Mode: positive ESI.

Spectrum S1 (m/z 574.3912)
502.2143 [5] / 318.3145 [29] C22H40N+ / 278.2171 [6] / 277.2156 [29] C18H29O2+ / 243.1361 [4] / 234.8383 [5] / 233.1888 [10] C16H25O+ / 209.1170 [5] C12H17O3+ / 175.0957 [9] C8H15O4+ / 165.0906 [18] C10H13O2+ / 147.0647 [8] C6H11O4+ / 133.0852 [19] C6H13O3+ / 131.0699 [36] C6H11O3+ / 121.0648 [8] C8H9O+ / 103.0388 [100] C4H7O3+ / 89.0599 [23] C4H9O2+ / 87.0442 [48] C4H7O2+ / 65.9713 [4] / 57.0704 [23] C4H9+
ID: Composition C30H56NO9+; not identified further. It comes off at 1225 s.

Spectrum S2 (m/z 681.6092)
608.3950 [8] / 552.3302 [23] / 551.3262 [8] / 496.2677 [30] / 495.2653 [10] / 399.3549 [5] / 397.3414 [10] C23H45N2O3+ / 380.3147 [10] C23H42NO3+ / 379.3309 [21] C23H43N2O2+ / 361.3193 [9] C23H41N2O+ / 265.2517 [5] C18H33O+ / 133.0967 [5] C5H13N2O2+ / 116.0702 [7] C5H10NO2+ / 115.0863 [100] C5H11N2O+ / 70.0655 [35] C4H8N+
ID: Likely formula C41H80N2O5 ([M+H]+, ion C41H81N2O5+). Likely class: Carboxylic acids and derivatives. It comes off at 1237 s.
Possible structures for C41H80N2O5 [M+H]+ (probability): CCCCCCCCCCCCCCCCCC(=O)OC(CCCCCCCCCCCCCCC)CC(=O)NC(CCCN)C(=O)O, p=43% | CCCCCCCCCCCCCCCCCC(=O)OC(CCCCCCCCC)CCCCCCCC(=O)NC(CCCN)C(=O)O, p=6% | other, p=51%

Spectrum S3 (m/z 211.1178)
211.1183 [50] precursor / 203.0044 [6] / 194.0921 [21] C9H12N3O2+ (NH3 lost) / 193.1587 [6] / 193.1069 [6] / 184.1077 [12] C8H14N3O2+ (HCN lost) / 169.9759 [6] / 168.1114 [7] / 166.0982 [9] C8H12N3O+ (CH3NO lost) / 165.1135 [6] C8H13N4+ (CH2O2 lost) / 155.0811 [27] C7H11N2O2+ (C2H4N2 lost) / 152.0813 [9] C7H10N3O+ (C2H5NO lost) / 146.9607 [10] / 140.0817 [7] C6H10N3O+ (C3H5NO lost) / 137.0703 [9] C7H9N2O+ (C2H6N2O lost) / 128.9502 [32] / 124.0860 [6] C6H10N3+ (C3H5NO2 lost) / 123.1165 [7] / 122.0710 [6] C6H8N3+ (C3H7NO2 lost) / 119.9568 [12] / 113.1072 [9] C6H13N2+ (C3H2N2O2 lost) / 111.0916 [100] C6H11N2+ / 109.1010 [11] / 98.9842 [7] / 97.1016 [6] C7H13+ / 95.0858 [8] C7H11+ / 85.0761 [6] C4H9N2+ / 84.0809 [37] C5H10N+ / 72.0811 [7] C4H10N+ / 71.0734 [9] / 67.8864 [7] / 59.0608 [9] C2H7N2+ / 58.0655 [7] C3H8N+ / 57.0705 [8] C4H9+ / 55.0547 [10] C4H7+ / 51.9096 [5]
ID: Composition C9H15N4O2+; not identified further. It comes off at 1256 s.

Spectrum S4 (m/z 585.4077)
343.1858 [52] C16H27N2O6+ / 325.1743 [76] C16H25N2O5+ / 312.2528 [5] C18H34NO3+ / 307.1631 [7] / 256.1528 [31] / 238.1427 [86] C13H20NO3+ / 228.1581 [24] C12H22NO3+ / 210.1479 [97] C12H20NO2+ / 199.1321 [92] C11H19O3+ / 181.1212 [46] C11H17O2+ / 163.1114 [5] C11H15O+ / 163.0705 [5] C5H11N2O4+ / 153.1266 [18] C10H17O+ / 145.0602 [100] C5H9N2O3+ / 135.1164 [27] C10H15+ / 121.1008 [7] C9H13+ / 115.0860 [17] C5H11N2O+ / 107.0851 [7] C8H11+ / 106.0499 [48] C3H8NO3+ / 95.0855 [5] C7H11+ / 69.0702 [13] C5H9+ / 60.0449 [8] C2H6NO+
ID: Likely formula C31H56N2O8 ([M+H]+, ion C31H57N2O8+). Likely class: Carboxylic acids and derivatives. It comes off at 1236 s.

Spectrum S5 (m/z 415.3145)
326.2671 [4] C19H36NO3+ (C3H7NO2 lost) / 298.2734 [12] C18H36NO2+ / 280.2616 [29] / 251.2357 [5] C17H31O+ / 222.1185 [4] / 221.1164 [6] C13H17O3+ / 147.0757 [61] C5H11N2O3+ / 129.0653 [34] C5H9N2O2+ / 119.0851 [12] C9H11+ / 103.0389 [14] C4H7O3+ / 90.0550 [100] C3H8NO2+ / 88.0475 [5] / 87.0440 [25] C4H7O2+ / 57.0704 [21] C4H9+
ID: Likely formula C22H42N2O5 ([M+H]+, ion C22H43N2O5+). Likely class: Carboxylic acids and derivatives. It comes off at 1237 s.

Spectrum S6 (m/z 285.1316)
285.1289 [5] / 165.0905 [10] C10H13O2+ / 153.0900 [7] C9H13O2+ / 135.0801 [51] C9H11O+ / 133.0644 [8] C9H9O+ / 121.0647 [58] C8H9O+ / 103.0390 [69] C4H7O3+ / 98.9842 [6] / 93.0698 [9] C7H9+ / 87.0442 [100] C4H7O2+ / 67.8889 [6]
ID: Likely formula C14H20O6 ([M+H]+, ion C14H21O6+). It comes off at 1238 s.

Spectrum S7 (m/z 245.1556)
245.1560 [100] precursor / 227.1438 [2] / 217.1614 [15] C12H25OS+ (CO lost) / 163.1473 [8] C12H19+ (CH6O2S lost) / 161.1317 [9] C12H17+ (CH8O2S lost) / 137.1324 [3] C10H17+ / 135.1158 [2] C10H15+ / 123.0798 [3] C8H11O+ / 121.1005 [9] C9H13+ / 119.0854 [2] C9H11+ / 115.0388 [7] / 111.1167 [7] C8H15+ / 111.0805 [2] C7H11O+ / 109.1011 [2] C8H13+ / 107.0852 [4] C8H11+ / 97.1012 [40] C7H13+ / 97.0646 [2] C6H9O+ / 95.0855 [19] C7H11+ / 93.0698 [2] C7H9+ / 88.9284 [2] / 83.0858 [29] C6H11+ / 81.0702 [17] C6H9+ / 75.0266 [3] C3H7S+ / 71.0857 [4] C5H11+ / 69.0704 [18] C5H9+ / 61.0112 [11] C2H5S+ / 57.0704 [3] C4H9+ / 55.0548 [12] C4H7+
ID: Composition C13H25O2S+; not identified further. It comes off at 1249 s.

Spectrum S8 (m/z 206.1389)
206.1389 [81] precursor / 203.9344 [5] / 191.1424 [11] / 189.1125 [30] C10H13N4+ (NH3 lost) / 189.0769 [6] / 188.0934 [6] / 179.1281 [33] C9H15N4+ (HCN lost) / 166.1209 [19] C8H14N4+• / 166.0847 [8] / 165.1128 [8] C8H13N4+ (C2H3N lost) / 165.0764 [8] / 164.0925 [5] C7H10N5+ (C3H6 lost) / 163.0971 [27] C8H11N4+ (C2H5N lost) / 162.1024 [8] C9H12N3+ (CH4N2 lost) / 159.8570 [5] / 152.1168 [11] / 150.1018 [76] C8H12N3+ (C2H4N2 lost) / 150.0262 [20] / 149.0816 [6] C7H9N4+ (C3H7N lost) / 149.0227 [9] / 148.0861 [18] C8H10N3+ (C2H6N2 lost) / 147.0670 [5] C7H7N4+ (C3H9N lost) / 136.0861 [10] C7H10N3+ (C3H6N2 lost) / 126.1023 [7] C6H12N3+ (C4H4N2 lost) / 124.0864 [21] C6H10N3+ (C4H6N2 lost) / 123.0910 [22] C7H11N2+ (C3H5N3 lost) / 122.0709 [21] C6H8N3+ (C4H8N2 lost) / 111.0915 [100] C6H11N2+ (C4H5N3 lost) / 109.0757 [25] C6H9N2+ (C4H7N3 lost) / 97.0760 [7] C5H9N2+ / 84.0809 [35] C5H10N+ / 83.0605 [7] C4H7N2+ / 72.0811 [6] C4H10N+ / 70.0655 [7] C4H8N+ / 67.8834 [5] / 55.0547 [5] C4H7+
ID: Composition C10H16N5+; not identified further. It comes off at 1265 s.

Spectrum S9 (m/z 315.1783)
315.1767 [7] precursor / 165.0903 [25] C10H13O2+ / 147.0792 [6] / 133.0854 [14] C6H13O3+ / 121.0645 [100] C8H9O+ / 93.0700 [10] C7H9+ / 89.0598 [52] C4H9O2+
ID: Composition C16H27O6+; not identified further. Likely class: Phenol ethers. May be an in-source fragment. It comes off at 1228 s.

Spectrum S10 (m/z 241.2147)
241.2152 [100] precursor / 205.1942 [12] C15H25+ (2 H2O lost) / 177.1633 [3] C13H21+ (C2H8O2 lost) / 163.1473 [5] C12H19+ (C3H10O2 lost) / 149.1321 [18] / 135.1164 [24] / 123.1166 [22] C9H15+ / 121.1012 [13] C9H13+ / 111.1171 [3] C8H15+ / 109.1010 [44] C8H13+ / 107.0855 [13] C8H11+ / 99.0805 [11] C6H11O+ / 97.1014 [14] C7H13+ / 95.0857 [26] C7H11+ / 93.0703 [4] C7H9+ / 85.0652 [6] C5H9O+ / 83.0857 [27] C6H11+ / 81.0702 [30] C6H9+ / 79.0543 [2] C6H7+ / 73.0652 [2] C4H9O+ / 71.0861 [9] C5H11+ / 71.0497 [5] C4H7O+ / 69.0702 [12] C5H9+ / 67.0547 [11] C5H7+ / 57.0705 [13] C4H9+ / 57.0340 [10] C3H5O+ / 55.0548 [4] C4H7+
ID: Composition C15H29O2+; not identified further. It comes off at 1233 s.

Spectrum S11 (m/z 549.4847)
549.4814 [23] precursor / 490.4438 [5] / 393.1896 [10] / 392.1824 [5] / 353.2704 [5] / 343.2081 [42] / 316.3138 [5] / 299.2567 [91] C18H35O3+ / 250.2243 [11] / 249.2215 [6] C17H29O+ / 233.2262 [10] C17H29+ / 151.1472 [6] C11H19+ / 149.1322 [21] C11H17+ / 137.1318 [25] C10H17+ / 135.1162 [35] C10H15+ / 123.1165 [33] C9H15+ / 121.1009 [58] C9H13+ / 111.1163 [24] C8H15+ / 109.1011 [48] C8H13+ / 107.0855 [18] C8H11+ / 97.1012 [38] C7H13+ / 97.0649 [19] C6H9O+ / 95.0856 [100] C7H11+ / 93.0703 [9] C7H9+ / 85.1013 [29] C6H13+ / 83.0857 [53] C6H11+ / 81.0701 [77] C6H9+ / 79.0546 [8] C6H7+ / 73.9079 [5] / 71.0858 [49] C5H11+ / 69.0702 [54] C5H9+ / 67.0547 [39] C5H7+ / 67.0352 [15] / 57.0704 [49] C4H9+ / 57.0341 [5] C3H5O+ / 55.0547 [17] C4H7+
ID: Composition C35H65O4+; not identified further. Likely class: Glycerolipids. It comes off at 1234 s.

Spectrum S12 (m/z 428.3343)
278.2188 [13] / 271.1527 [54] C14H23O5+ / 234.1929 [14] / 233.1893 [7] C16H25O+ / 209.1163 [16] C12H17O3+ / 177.1115 [7] / 166.0935 [22] / 165.0903 [47] C10H13O2+ / 147.0800 [7] C10H11O+ / 134.0891 [10] / 133.0854 [59] / 122.0678 [26] / 121.0645 [61] C8H9O+ / 90.0632 [10] / 89.0598 [100] / 66.8927 [8] / 58.0737 [11] / 57.0704 [53] C4H9+
ID: Likely formula C24H42O5 ([M+NH4]+, ion C24H46NO5+). Likely class: Benzene and substituted derivatives. It comes off at 1230 s.
Possible structures for C24H42O5 [M+NH4]+ (probability): CCOCCOCCOCCOCCOc1ccc(C(C)(C)CC(C)(C)C)cc1, p=16% | other, p=84%

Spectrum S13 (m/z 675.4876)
675.4889 [100] precursor / 657.4785 [9] C37H66N2NaO6+ (H2O lost) / 613.4933 [2] / 597.9980 [1] / 588.4584 [28] C34H63NNaO5+ (C3H5NO2 lost) / 570.4465 [4] C34H61NNaO4+ / 564.0401 [1] / 535.4706 [2] / 534.4623 [2] C35H61NNaO+ / 433.2654 [19] C22H38N2NaO5+ / 415.2542 [2] / 346.2347 [2] C19H33NNaO3+ / 184.0729 [5] C10H11NNaO+ / 128.0314 [5] C3H7NNaO3+ / 95.0856 [2] C7H11+ / 83.0857 [1] C6H11+ / 81.0700 [2] C6H9+ / 67.8862 [1] / 67.0544 [1] C5H7+
ID: Composition C37H68N2NaO7+; not identified further. Likely class: Carboxylic acids and derivatives. It comes off at 1226 s.

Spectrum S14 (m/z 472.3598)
315.1789 [30] C16H27O6+ / 278.2183 [21] / 277.2151 [17] / 234.1926 [16] / 233.1891 [15] C16H25O+ / 209.1161 [14] C12H17O3+ / 177.1119 [9] / 166.0939 [12] / 165.0903 [39] C10H13O2+ / 148.0831 [5] / 147.0797 [11] C10H11O+ / 134.0894 [8] / 133.0854 [54] / 122.0678 [15] / 121.0645 [48] C8H9O+ / 90.0630 [12] / 89.0598 [100] / 87.0440 [8] C4H7O2+ / 58.0738 [9] / 57.0704 [49] C4H9+
ID: Likely formula C26H46O6 ([M+NH4]+, ion C26H50NO6+). Likely class: Benzene and substituted derivatives. It comes off at 1225 s.
Possible structures for C26H46O6 [M+NH4]+ (probability): CCOCCOCCOCCOCCOCCOc1ccc(C(C)(C)CC(C)(C)C)cc1, p=50% | other, p=50%

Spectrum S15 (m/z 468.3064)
327.2877 [100] C20H39O3+ / 296.2936 [4] C19H38NO+ / 155.0101 [4] C3H8O5P+ / 74.0968 [13] C4H12N+ / 62.0606 [15] C2H8NO+
ID: Fragments are those of a lysophosphatidylethanolamine. Mass fits LPE 17:0, C22H46NO7P, as [M+H]+. The spectrum gives chain length, not branching or attachment site. It comes off at 1252 s.

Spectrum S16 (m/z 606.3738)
465.3559 [100] C28H49O5+ / 334.2400 [9] / 237.2207 [13] C16H29O+ / 184.0725 [12] C5H15NO4P+ / 173.1168 [23] C9H17O3+ / 155.1059 [16] C9H15O2+ / 121.1010 [9] C9H13+ / 109.1011 [42] C8H13+ / 95.0856 [11] C7H11+ / 83.0858 [4] C6H11+ / 67.0546 [22] C5H7+
ID: Composition C30H57NO9P+; not identified further. Likely class: Glycerophospholipids. It comes off at 1243 s.

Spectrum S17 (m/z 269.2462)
251.1979 [8] / 233.2247 [7] / 212.1975 [6] / 191.1788 [34] C14H23+ (C3H10O2 lost) / 177.1638 [8] / 163.1472 [26] / 151.1479 [14] C11H19+ / 149.1321 [36] / 137.1319 [49] C10H17+ / 135.1165 [12] C10H15+ / 127.1112 [12] C8H15O+ / 123.1165 [87] C9H15+ / 121.1009 [12] C9H13+ / 111.1168 [39] C8H15+ / 109.1011 [100] C8H13+ / 107.0855 [12] C8H11+ / 97.1013 [27] C7H13+ / 95.0855 [43] C7H11+ / 83.0857 [44] C6H11+ / 81.0701 [26] C6H9+ / 69.0702 [64] C5H9+
ID: Likely formula C17H32O2 ([M+H]+, ion C17H33O2+). It comes off at 1261 s.
Possible structures for C17H32O2 [M+H]+ (probability): CC(O)CC1C(C)(O)CCC2C(C)(C)CCCC21C, p=16% | other, p=84%

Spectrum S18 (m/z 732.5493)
577.5167 [100] C37H69O4+ / 265.2511 [16] C18H33O+ / 239.2365 [11] C16H31O+ / 184.0727 [55] C5H15NO4P+ / 123.1167 [11] C9H15+ / 121.1008 [4] C9H13+ / 111.1168 [10] C8H15+ / 109.1011 [23] C8H13+ / 97.1009 [16] C7H13+ / 95.0855 [29] C7H11+ / 85.1012 [17] C6H13+ / 83.0857 [20] C6H11+ / 81.0699 [15] C6H9+ / 71.0859 [16] C5H11+ / 69.0702 [18] C5H9+ / 67.0546 [12] C5H7+ / 58.0657 [35] C3H8N+ / 57.0704 [18] C4H9+
ID: PC 32:1, C40H78NO8P, [M+H]+; phosphatidylcholine by its class-specific fragments. Only the total of carbons and double bonds is known. It comes off at 1248 s.

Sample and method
Source: Lutibacter flavus
Mass spectrometer: Q Exactive Plus
Preparation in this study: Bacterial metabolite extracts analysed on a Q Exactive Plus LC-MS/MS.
Sample: material: bacterial metabolite extract; setting: Wadden Sea isolate
Project: microbeMASST submission MPI Bremen
